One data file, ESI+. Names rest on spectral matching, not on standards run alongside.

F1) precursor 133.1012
m/z 67.0547 <3>; 79.0545 <2>; 91.0544 <49> <C7H7+ loss of C3H6>; 105.0700 <100> <C8H9+ loss of C2H4>; 106.0734 <2>; 131.0858 <5>; 133.1013 <91> <C10H13+ (precursor)>
Annotation?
Composition C10H13+; not identified further. Retention 191 s.

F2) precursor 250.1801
m/z 55.0548 <8> <C4H7+>; 78.8804 <5>; 81.0061 <5>; 83.0492 <8> <C5H7O+>; 101.0598 <11> <C5H9O2+>; 150.1281 <52> <C10H16N+>; 250.1798 <100> <C15H24NO2+ (precursor)>
What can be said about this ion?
Composition C15H24NO2+; not identified further. Retention 185 s.

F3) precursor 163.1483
m/z 55.0548 <3>; 56.9190 <3>; 69.0703 <14> <C5H9+ loss of C7H10>; 72.9372 <4>; 79.0546 <7> <C6H7+ loss of C6H12>; 81.0701 <14> <C6H9+ loss of C6H10>; 83.0857 <5> <C6H11+ loss of C6H8>; 91.0544 <5> <C7H7+ loss of C5H12>; 93.0701 <46> <C7H9+ loss of C5H10>; 95.0856 <16> <C7H11+ loss of C5H8>; 107.0856 <100> <C8H11+ loss of C4H8>; 113.9640 <7>; 119.0853 <4> <C9H11+ loss of C3H8>; 121.1012 <50> <C9H13+ loss of C3H6>; 131.9738 <7>; 135.0808 <4>; 135.1169 <23> <C10H15+ loss of C2H4>; 145.1012 <8>; 163.1483 <78> <C12H19+ (precursor)>
What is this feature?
Composition C12H19+; not identified further. Retention 175 s.

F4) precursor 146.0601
m/z 58.0204 <1>; 69.0337 <2> <C4H5O+ loss of C5H3N>; 84.0811 <2>; 88.0966 <2>; 91.0541 <7> <C7H7+ loss of C2HNO>; 97.0076 <2>; 105.0699 <3>; 117.0700 <6>; 118.0651 <3> <C8H8N+ loss of CO>; 122.0195 <11>; 128.0495 <16> <C9H6N+ loss of H2O>; 128.9506 <2>; 146.0600 <100> <C9H8NO+ (precursor)>
Annotation?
Composition C9H8NO+; not identified further. Retention 192 s.

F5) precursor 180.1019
m/z 58.0354 <2>; 58.9923 <2>; 90.1228 <3>; 120.0810 <12> <C8H10N+ loss of C2H4O2>; 121.0886 <6> <C8H11N+•>; 138.0916 <13> <C8H12NO+ loss of C2H2O>; 156.9700 <4>; 162.0915 <2> <C10H12NO+ loss of H2O>; 180.1020 <100> <C10H14NO2+ (precursor)>
Which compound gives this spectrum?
Composition C10H14NO2+; not identified further. Retention 184 s.

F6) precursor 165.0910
m/z 67.0547 <3>; 79.0545 <2>; 91.0543 <33> <C7H7+ loss of C3H6O2>; 93.0699 <4> <C7H9+ loss of C3H4O2>; 119.0856 <100> <C9H11+ loss of CH2O2>; 120.0808 <2>; 120.0890 <4>; 137.0962 <27> <C9H13O+ loss of CO>; 147.0805 <10> <C10H11O+ loss of H2O>; 165.0912 <15> <C10H13O2+ (precursor)>
Annotation?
Composition C10H13O2+; not identified further. Retention 164 s.

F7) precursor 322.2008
m/z 55.0549 <5> <C4H7+>; 84.0606 <4>; 101.0597 <6> <C5H9O2+>; 101.8790 <4>; 129.8706 <4>; 177.2301 <4>; 204.1386 <27> <C13H18NO+>; 222.1497 <24> <C13H20NO2+>; 230.7793 <4>; 322.2021 <100> <C18H28NO4+ (precursor)>
Which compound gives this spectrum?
Composition C18H28NO4+; not identified further. Retention 177 s.

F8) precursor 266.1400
m/z 60.0277 <5>; 70.0653 <7> <C4H8N+>; 87.0441 <10> <C4H7O2+>; 100.0759 <100> <C5H10NO+>; 107.0492 <27> <C7H7O+>; 115.9355 <7>; 118.0867 <47> <C5H12NO2+>; 168.0417 <7>; 211.9507 <6>; 248.1396 <37>
Best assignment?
Composition C14H20NO4+; not identified further. Retention 171 s.

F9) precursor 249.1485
m/z 79.0542 <1>; 81.1056 <1>; 91.0543 <2> <C7H7+>; 109.1008 <2> <C8H13+>; 117.0703 <3> <C9H9+>; 119.0859 <2>; 131.0857 <9> <C10H11+>; 159.1168 <2> <C12H15+ loss of C3H6O3>; 177.0506 <1>; 177.0912 <42> <C11H13O2+ loss of C4H8O>; 213.1257 <2>; 231.1385 <11> <C15H19O2+ loss of H2O>; 249.1485 <100> <C15H21O3+ (precursor)>
Annotation?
Composition C15H21O3+; not identified further. Retention 187 s.

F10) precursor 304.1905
m/z 70.0224 <4>; 101.0600 <11> <C5H9O2+>; 135.0680 <7> <C8H9NO+•>; 180.1025 <5> <C10H14NO2+>; 203.1457 <5>; 204.1390 <32> <C13H18NO+>; 208.9265 <5>; 235.1198 <17> <C13H17NO3+•>; 304.1906 <100> <C18H26NO3+ (precursor)>
Annotation?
Composition C18H26NO3+; not identified further. Retention 182 s.

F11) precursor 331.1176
m/z 97.9904 <2>; 123.0439 <15> <C7H7O2+>; 149.0599 <100> <C9H9O2+>; 165.0551 <11> <C9H9O3+>; 280.0738 <3>; 295.0958 <6> <C18H15O4+ loss of 2 H2O>; 313.1071 <15> <C18H17O5+ loss of H2O>
Best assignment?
Likely formula C18H18O6 ([M+H]+, ion C18H19O6+). Likely class: Furanoid lignans. Retention 180 s.
Candidates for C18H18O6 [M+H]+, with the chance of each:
  3,4-bis[(3,4-dihydroxyphenyl)methyl]oxolan-2-one, O=C1OCC(Cc2ccc(O)c(O)c2)C1Cc1ccc(O)c(O)c1 0.13
  O=C1OCC(Cc2cc(O)cc(O)c2)C1Cc1cc(O)cc(O)c1 (in silico) 0.06
  none of these 0.81

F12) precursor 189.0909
m/z 67.0546 <4>; 79.0544 <3>; 91.0543 <17> <C7H7+ loss of C5H6O2>; 105.0700 <10> <C8H9+ loss of C4H4O2>; 117.0698 <11> <C9H9+ loss of C3H4O2>; 119.0855 <5> <C9H11+ loss of C3H2O2>; 128.0622 <7>; 129.0699 <3>; 131.0855 <2>; 133.0649 <9> <C9H9O+ loss of C3H4O>; 133.1013 <15> <C10H13+ loss of C2O2>; 143.0857 <39> <C11H11+ loss of CH2O2>; 145.1012 <6> <C11H13+ loss of CO2>; 147.0804 <11> <C10H11O+ loss of C2H2O>; 153.0702 <3>; 161.0963 <100> <C11H13O+ loss of CO>; 171.0807 <8> <C12H11O+ loss of H2O>; 189.0912 <83> <C12H13O2+ (precursor)>
Identity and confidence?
Composition C12H13O2+; not identified further. Retention 164 s.

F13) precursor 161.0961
m/z 55.0184 <1>; 67.0546 <5> <C5H7+ loss of C6H6O>; 79.0545 <4> <C6H7+ loss of C5H6O>; 91.0543 <45> <C7H7+ loss of C4H6O>; 105.0700 <29> <C8H9+ loss of C3H4O>; 117.0699 <25> <C9H9+ loss of C2H4O>; 119.0856 <41> <C9H11+ loss of C2H2O>; 120.0887 <2>; 128.0620 <4>; 131.0855 <4> <C10H11+ loss of CH2O>; 133.0650 <5> <C9H9O+ loss of C2H4>; 133.1013 <30> <C10H13+ loss of CO>; 134.1045 <1>; 143.0857 <12> <C11H11+ loss of H2O>; 144.0445 <1>; 161.0962 <100> <C11H13O+ (precursor)>
Which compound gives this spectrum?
Composition C11H13O+; not identified further. Retention 165 s.

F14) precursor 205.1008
m/z 57.0340 <11> <C3H5O+>; 72.0447 <14> <C3H6NO+>; 78.0374 <7> <C2H8NS+>; 86.0602 <14> <C4H8NO+>; 102.0373 <9> <C4H8NS+>; 114.0375 <9> <C5H8NS+ loss of C3H9NO2>; 117.0368 <10> <C5H9OS+ loss of C3H8N2O>; 120.0475 <3>; 128.0707 <100> <C6H10NO2+ loss of C2H7NS>; 131.0639 <9> <C5H11N2S+ loss of C3H6O2>; 132.0481 <14> <C5H10NOS+ loss of C3H7NO>; 134.0630 <11> <C5H12NOS+ loss of C3H5NO>; 146.0597 <3>; 149.0744 <30> <C5H13N2OS+ loss of C3H4O>; 188.0726 <3>; 205.1006 <13> <C8H17N2O2S+ (precursor)>
Identity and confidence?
Likely formula C8H16N2O2S ([M+H]+, ion C8H17N2O2S+). Likely class: Carboxylic acids and derivatives. Retention 176 s.
Candidates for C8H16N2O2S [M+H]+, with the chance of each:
  CCC(=O)NCCC(=O)NCCS (in silico) 0.10
  none of these 0.90

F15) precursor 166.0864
m/z 64.0963 <1>; 84.9600 <5>; 93.0577 <2>; 106.0652 <36> <C7H8N+ loss of C2H4O2>; 107.0736 <5> <C7H9N+•>; 111.1476 <1>; 112.0586 <1>; 120.0806 <15> <C8H10N+ loss of CH2O2>; 142.9668 <6>; 148.0757 <3> <C9H10NO+ loss of H2O>; 166.0864 <100> <C9H12NO2+ (precursor)>
Identity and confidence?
Likely formula C9H11NO2 ([M+H]+, ion C9H12NO2+). Retention 182 s.
Candidates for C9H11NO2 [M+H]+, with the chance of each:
  3-(4-Aminophenyl)propionic acid, Nc1ccc(CCC(=O)O)cc1 0.42
  3-(3-aminophenyl)propanoic acid, Nc1cccc(CCC(=O)O)c1 0.03
  none of these 0.55

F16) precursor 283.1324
m/z 107.0493 <50> <C7H7O+>; 123.0439 <76> <C7H7O2+>; 133.0645 <10> <C9H9O+>; 147.0816 <6> <C10H11O+>; 149.0597 <44> <C9H9O2+>; 159.0804 <12> <C11H11O+>; 175.0752 <8> <C11H11O2+>; 275.7627 <6>; 283.1323 <100> <C18H19O3+ (precursor)>
What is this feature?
Composition C18H19O3+; not identified further. Retention 187 s.

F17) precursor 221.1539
m/z 67.0547 <9> <C5H7+>; 81.0703 <10> <C6H9+>; 99.8746 <7>; 107.0493 <8> <C7H7O+>; 121.9362 <8>; 125.9793 <7>; 221.1543 <100> <C14H21O2+ (precursor)>
What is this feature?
Composition C14H21O2+; not identified further. Retention 185 s.
Candidates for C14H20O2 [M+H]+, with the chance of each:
  cyclohex-3-en-1-ylmethyl cyclohex-3-ene-1-carboxylate, O=C(OCC1CC=CCC1)C1CC=CCC1 0.22
  none of these 0.78

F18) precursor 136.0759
m/z 74.9968 <2>; 79.0544 <5> <C6H7+ loss of C2H3NO>; 81.0701 <3> <C6H9+ loss of C2HNO>; 91.0543 <27> <C7H7+ loss of CH3NO>; 93.0700 <15> <C7H9+ loss of HNCO>; 97.0422 <2>; 107.0853 <4>; 108.0806 <4> <C7H10N+ loss of CO>; 119.0492 <4> <C8H7O+ loss of NH3>; 136.0758 <100> <C8H10NO+ (precursor)>
What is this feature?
Composition C8H10NO+; not identified further. Retention 172 s.

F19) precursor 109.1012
m/z 53.8919 <3>; 55.0548 <4> <C4H7+ loss of C4H6>; 65.0390 <4>; 67.0546 <100> <C5H7+ loss of C3H6>; 72.9375 <22>; 79.0544 <16> <C6H7+ loss of C2H6>; 81.0701 <47> <C6H9+ loss of C2H4>; 87.0042 <46>; 90.9477 <5>; 92.8820 <3>; 96.0092 <4>; 109.1012 <99> <C8H13+ (precursor)>
Identity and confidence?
Composition C8H13+; not identified further. May be an in-source fragment. Retention 192 s.

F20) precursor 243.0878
m/z 145.0764 <1>; 172.0870 <18> <C10H10N3+ loss of C2HNO2>; 174.1024 <2>; 183.1169 <1>; 190.0976 <1>; 197.1328 <2>; 198.0654 <2>; 200.0820 <4> <C11H10N3O+ loss of HNCO>; 216.0771 <17> <C11H10N3O2+ loss of HCN>; 218.0916 <1>; 225.1646 <1>; 243.0878 <100> <C12H11N4O2+ (precursor)>
What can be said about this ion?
Neutral formula C12H10N4O2 ([M+H]+); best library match lumichrome, SMILES n1c(O)nc(O)c2nc3cc(C)c(C)cc3nc12. No standard was run, so an isomer is possible. Class: Pteridines and derivatives. Retention 193 s.

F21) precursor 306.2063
m/z 118.9448 <4>; 132.8248 <3>; 138.0916 <4> <C8H12NO+>; 164.0710 <13> <C9H10NO2+>; 206.1540 <25> <C13H20NO+>; 220.1343 <7> <C13H18NO2+ loss of C5H10O>; 221.1060 <3>; 306.2060 <100> <C18H28NO3+ (precursor)>
What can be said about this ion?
Composition C18H28NO3+; not identified further. Retention 180 s.

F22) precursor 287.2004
m/z 75.0766 <6>; 81.0702 <9> <C6H9+>; 95.0855 <28> <C7H11+>; 98.9393 <6>; 102.8993 <6>; 119.0852 <9> <C9H11+>; 133.1016 <7> <C10H13+>; 145.1011 <12> <C11H13+>; 185.1324 <7> <C14H17+>; 195.1165 <8>; 198.9625 <7>; 211.1482 <10> <C16H19+ loss of C3H8O2>; 241.1947 <14> <C18H25+ loss of CH2O2>; 251.1802 <7> <C19H23+ loss of 2 H2O>; 269.1904 <40> <C19H25O+ loss of H2O>; 287.2004 <100> <C19H27O2+ (precursor)>
What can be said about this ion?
Composition C19H27O2+; not identified further. Retention 192 s.

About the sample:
Sample origin: Mus musculus
Mass spectrometer: Q Exactive
Social defeat: SD
Method: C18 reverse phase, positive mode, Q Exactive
Latitude and longitude as deposited: 40.10 N, 107.25 W
Time: day 62
Material: feces
Setting: chronic disruption of rhythms
Strain: C57BL/6N
Treatment: vehicle (borate-buffered saline)
Dataset: ONR Primary - Stool
Keywords: GNPS, stool, sleep, metabolomics
